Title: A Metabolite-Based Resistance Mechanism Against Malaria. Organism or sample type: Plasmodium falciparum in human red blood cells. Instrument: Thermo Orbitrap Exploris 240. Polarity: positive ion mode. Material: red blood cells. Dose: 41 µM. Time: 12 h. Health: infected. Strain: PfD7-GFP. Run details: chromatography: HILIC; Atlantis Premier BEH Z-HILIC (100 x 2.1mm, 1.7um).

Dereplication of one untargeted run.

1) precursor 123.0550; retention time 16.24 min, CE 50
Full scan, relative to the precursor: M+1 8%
(76.0941 72)
(78.0338 36) <C5H4N+>
(80.0494 214) <C5H6N+>
(96.0441 56) <C5H6NO+>
(123.0551 999) <precursor>
Best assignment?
Ion C6H7N2O+, likely [M+H]+ of C6H6N2O; structure open. Confidence 0.93.
Structure candidates for C6H6N2O [M+H]+, most likely first: Nicotinamide, NC(=O)c1cccnc1, p=0.48; Isonicotinamide, NC(=O)c1ccncc1, p=0.16; none of these, p=0.36

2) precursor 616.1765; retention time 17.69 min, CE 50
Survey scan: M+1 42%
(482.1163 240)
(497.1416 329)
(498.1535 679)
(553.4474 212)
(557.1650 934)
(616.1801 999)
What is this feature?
No confident match or formula.

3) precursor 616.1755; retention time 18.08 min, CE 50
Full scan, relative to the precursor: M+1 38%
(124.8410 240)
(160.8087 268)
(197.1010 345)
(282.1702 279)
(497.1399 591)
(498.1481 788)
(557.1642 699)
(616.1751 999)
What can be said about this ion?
No confident match or formula.

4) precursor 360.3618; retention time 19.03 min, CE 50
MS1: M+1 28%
(58.0652 380) <C3H8N+>
(91.0544 999) <C7H7+>
(204.9973 271)
(255.1141 288)
(268.3010 448)
(353.9798 278)
(360.3633 966) <precursor>
Which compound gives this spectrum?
Cetalkonium, CCCCCCCCCCCCCCCC[N+](C)(C)Cc1ccccc1 or a close isomer (C25H46N, [M]+). Likely class: Benzene and substituted derivatives. Confidence 0.93.
Structure candidates for C25H46N [M]+, most likely first: Cetalkonium, CCCCCCCCCCCCCCCC[N+](C)(C)Cc1ccccc1, p=0.47; none of these, p=0.53

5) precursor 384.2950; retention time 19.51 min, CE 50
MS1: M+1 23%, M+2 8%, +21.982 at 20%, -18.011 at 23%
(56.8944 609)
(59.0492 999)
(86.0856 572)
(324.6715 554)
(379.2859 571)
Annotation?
No annotation.

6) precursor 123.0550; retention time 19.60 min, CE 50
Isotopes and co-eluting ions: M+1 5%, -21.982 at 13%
(76.0939 43)
(80.0494 172) <C5H6N+>
(80.0544 33)
(96.0445 32) <C5H6NO+>
(123.0551 999) <precursor>
What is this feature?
Ion C6H7N2O+, likely [M+H]+ of C6H6N2O; structure open. Confidence 0.96.
Structure candidates for C6H6N2O [M+H]+, most likely first: Nicotinamide, NC(=O)c1cccnc1, p=0.49; Isonicotinamide, NC(=O)c1ccncc1, p=0.28; none of these, p=0.23
